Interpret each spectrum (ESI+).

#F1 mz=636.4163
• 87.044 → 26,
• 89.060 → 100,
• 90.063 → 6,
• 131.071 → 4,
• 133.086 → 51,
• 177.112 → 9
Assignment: Likely formula C28H58O14 ([M+NH4]+, ion C28H62NO14+). Likely class: Organooxygen compounds. tR 167 s.
Candidates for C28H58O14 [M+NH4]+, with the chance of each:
- CCOCCOCCOCCOCCOCCOCCOCCOCCOCCOCCOCCOCCOCCO: 0.19
- OCCOCCOCCOCCOCCOCCOCCCCOCCOCCOCCOCCOCCOCCO (in silico): 0.13
- something else: 0.68
Peak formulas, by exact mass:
- 87.044 = C4H7O2+
- 89.060 = C4H9O2+
- 131.071 = C6H11O3+
- 133.086 = C6H13O3+
- 177.112 = C8H17O4+

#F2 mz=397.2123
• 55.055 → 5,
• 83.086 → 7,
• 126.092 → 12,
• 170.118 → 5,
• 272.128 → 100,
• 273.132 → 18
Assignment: Tentative composition C23H29N2O4+. tR 183 s.
Peak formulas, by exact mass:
- 55.055 = C4H7+
- 83.086 = C6H11+
- 126.092 = C7H12NO+
- 170.118 = C9H16NO2+
- 272.128 = C16H18NO3+

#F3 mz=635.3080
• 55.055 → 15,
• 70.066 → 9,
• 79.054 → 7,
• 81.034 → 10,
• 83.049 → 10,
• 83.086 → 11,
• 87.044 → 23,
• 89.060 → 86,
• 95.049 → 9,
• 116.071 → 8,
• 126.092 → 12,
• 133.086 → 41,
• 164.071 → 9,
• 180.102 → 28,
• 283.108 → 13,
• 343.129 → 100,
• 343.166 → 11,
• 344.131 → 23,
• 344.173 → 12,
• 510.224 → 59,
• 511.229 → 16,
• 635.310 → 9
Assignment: Likely formula C34H42N4O8 ([M+H]+, ion C34H43N4O8+). tR 201 s.
Peak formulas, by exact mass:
- 55.055 = C4H7+
- 70.066 = C4H8N+
- 79.054 = C6H7+
- 81.034 = C5H5O+
- 83.049 = C5H7O+
- 83.086 = C6H11+
- 87.044 = C4H7O2+
- 95.049 = C6H7O+
- 116.071 = C5H10NO2+
- 126.092 = C7H12NO+
- 164.071 = C9H10NO2+
- 180.102 = C10H14NO2+
- 283.108 = C16H15N2O3+
- 343.129 = C18H19N2O5+
- 343.166 = C19H23N2O4+
- 344.173 = C19H24N2O4+•
- 510.224 = C27H32N3O7+
- 635.310 = C34H43N4O8+ precursor

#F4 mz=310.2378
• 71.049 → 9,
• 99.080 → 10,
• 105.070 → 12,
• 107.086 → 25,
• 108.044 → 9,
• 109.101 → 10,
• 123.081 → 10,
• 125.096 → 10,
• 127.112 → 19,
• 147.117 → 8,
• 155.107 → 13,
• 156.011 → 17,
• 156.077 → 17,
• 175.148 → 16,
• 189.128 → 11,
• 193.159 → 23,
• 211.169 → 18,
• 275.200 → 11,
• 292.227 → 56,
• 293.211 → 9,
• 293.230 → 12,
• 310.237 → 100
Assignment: Composition C18H32NO3+; not identified further. tR 207 s.
Peak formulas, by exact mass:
- 71.049 = C4H7O+
- 99.080 = C6H11O+
- 105.070 = C8H9+
- 107.086 = C8H11+
- 109.101 = C8H13+
- 123.081 = C8H11O+
- 125.096 = C8H13O+
- 127.112 = C8H15O+
- 147.117 = C11H15+
- 155.107 = C9H15O2+
- 175.148 = C13H19+
- 193.159 = C13H21O+
- 211.169 = C13H23O2+ loss of C5H9NO
- 275.200 = C18H27O2+ loss of H2O + NH3
- 292.227 = C18H30NO2+ loss of H2O
- 293.211 = C18H29O3+ loss of NH3
- 310.237 = C18H32NO3+ precursor

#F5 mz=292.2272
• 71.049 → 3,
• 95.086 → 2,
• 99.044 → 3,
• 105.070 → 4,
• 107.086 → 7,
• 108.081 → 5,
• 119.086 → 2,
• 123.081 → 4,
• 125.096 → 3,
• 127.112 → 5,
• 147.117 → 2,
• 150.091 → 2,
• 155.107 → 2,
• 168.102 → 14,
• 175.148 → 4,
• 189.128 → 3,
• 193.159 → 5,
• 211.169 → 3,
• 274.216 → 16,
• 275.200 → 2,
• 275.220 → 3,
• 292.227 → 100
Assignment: Likely formula C18H29NO2 ([M+H]+, ion C18H30NO2+). tR 212 s.
Peak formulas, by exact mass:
- 71.049 = C4H7O+
- 95.086 = C7H11+
- 99.044 = C5H7O2+
- 105.070 = C8H9+
- 107.086 = C8H11+
- 108.081 = C7H10N+
- 119.086 = C9H11+
- 123.081 = C8H11O+
- 125.096 = C8H13O+
- 127.112 = C8H15O+
- 147.117 = C11H15+
- 150.091 = C9H12NO+
- 155.107 = C9H15O2+
- 168.102 = C9H14NO2+
- 175.148 = C13H19+
- 189.128 = C13H17O+
- 193.159 = C13H21O+ loss of C5H9NO
- 211.169 = C13H23O2+ loss of C5H7N
- 274.216 = C18H28NO+ loss of H2O
- 275.200 = C18H27O2+ loss of NH3
- 292.227 = C18H30NO2+ precursor

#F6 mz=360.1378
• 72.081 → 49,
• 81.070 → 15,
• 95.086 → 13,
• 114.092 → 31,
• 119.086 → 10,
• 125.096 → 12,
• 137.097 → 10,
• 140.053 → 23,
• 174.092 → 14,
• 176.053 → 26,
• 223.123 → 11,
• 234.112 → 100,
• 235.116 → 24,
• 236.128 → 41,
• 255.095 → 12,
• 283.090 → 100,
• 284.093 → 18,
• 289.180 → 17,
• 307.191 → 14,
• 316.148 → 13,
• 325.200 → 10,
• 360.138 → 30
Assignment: Formula only (level 4): C18H21N3O3S, [M+H]+. tR 213 s.
Peak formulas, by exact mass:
- 72.081 = C4H10N+
- 81.070 = C6H9+
- 95.086 = C7H11+
- 114.092 = C6H12NO+
- 119.086 = C9H11+
- 125.096 = C8H13O+
- 137.097 = C9H13O+
- 140.053 = C7H10NS+
- 174.092 = C11H12NO+
- 176.053 = C10H10NS+
- 223.123 = C15H15N2+
- 234.112 = C13H16NO3+
- 236.128 = C13H18NO3+
- 255.095 = C15H15N2S+
- 283.090 = C16H15N2OS+ loss of C2H7NO2
- 316.148 = C17H22N3OS+ loss of CO2
- 360.138 = C18H22N3O3S+ precursor

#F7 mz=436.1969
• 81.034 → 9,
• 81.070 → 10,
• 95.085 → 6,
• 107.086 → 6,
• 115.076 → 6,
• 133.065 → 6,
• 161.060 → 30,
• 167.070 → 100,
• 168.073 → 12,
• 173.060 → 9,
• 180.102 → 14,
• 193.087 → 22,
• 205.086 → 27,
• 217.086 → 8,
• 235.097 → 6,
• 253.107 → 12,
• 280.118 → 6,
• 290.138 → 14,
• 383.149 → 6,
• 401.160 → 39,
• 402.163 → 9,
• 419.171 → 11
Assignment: Likely formula C22H26O8 ([M+NH4]+, ion C22H30NO8+). tR 215 s.
Candidates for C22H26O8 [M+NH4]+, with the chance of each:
- 3,4-bis[(4-hydroxy-3,5-dimethoxyphenyl)methyl]oxolan-2-one, COc1cc(CC2COC(=O)C2Cc2cc(OC)c(O)c(OC)c2)cc(OC)c1O (in silico): 0.15
- something else: 0.85
Peak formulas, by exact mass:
- 81.034 = C5H5O+
- 81.070 = C6H9+
- 95.085 = C7H11+
- 107.086 = C8H11+
- 115.076 = C6H11O2+
- 133.065 = C9H9O+
- 161.060 = C10H9O2+
- 167.070 = C9H11O3+
- 173.060 = C11H9O2+
- 180.102 = C10H14NO2+
- 193.087 = C11H13O3+
- 205.086 = C12H13O3+
- 217.086 = C13H13O3+
- 235.097 = C13H15O4+
- 253.107 = C13H17O5+
- 280.118 = C14H18NO5+
- 290.138 = C16H20NO4+
- 383.149 = C22H23O6+ loss of 2 H2O + NH3
- 401.160 = C22H25O7+ loss of H2O + NH3
- 419.171 = C22H27O8+ loss of NH3

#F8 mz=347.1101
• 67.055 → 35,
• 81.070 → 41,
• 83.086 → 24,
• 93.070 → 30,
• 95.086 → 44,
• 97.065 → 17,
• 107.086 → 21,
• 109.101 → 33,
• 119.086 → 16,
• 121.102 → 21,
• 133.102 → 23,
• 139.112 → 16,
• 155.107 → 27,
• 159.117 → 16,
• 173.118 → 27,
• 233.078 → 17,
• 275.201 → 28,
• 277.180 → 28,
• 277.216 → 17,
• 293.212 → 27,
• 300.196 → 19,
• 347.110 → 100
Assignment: Likely formula C16H20O7 ([M+Na]+, ion C16H20NaO7+). Another ion of the same compound would help confirm this. tR 238 s.
Peak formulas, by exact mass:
- 67.055 = C5H7+
- 81.070 = C6H9+
- 83.086 = C6H11+
- 93.070 = C7H9+
- 95.086 = C7H11+
- 97.065 = C6H9O+
- 107.086 = C8H11+
- 109.101 = C8H13+
- 119.086 = C9H11+
- 121.102 = C9H13+
- 133.102 = C10H13+
- 139.112 = C9H15O+
- 155.107 = C9H15O2+
- 159.117 = C12H15+
- 173.118 = C9H17O3+
- 233.078 = C11H14NaO4+
- 347.110 = C16H20NaO7+ precursor

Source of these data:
Sample origin: Homo sapiens
Acquired on: Q Exactive
Study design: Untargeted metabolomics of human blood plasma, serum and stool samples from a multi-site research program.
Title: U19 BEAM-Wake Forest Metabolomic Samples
Keywords: Serum, Plasma, Fecal
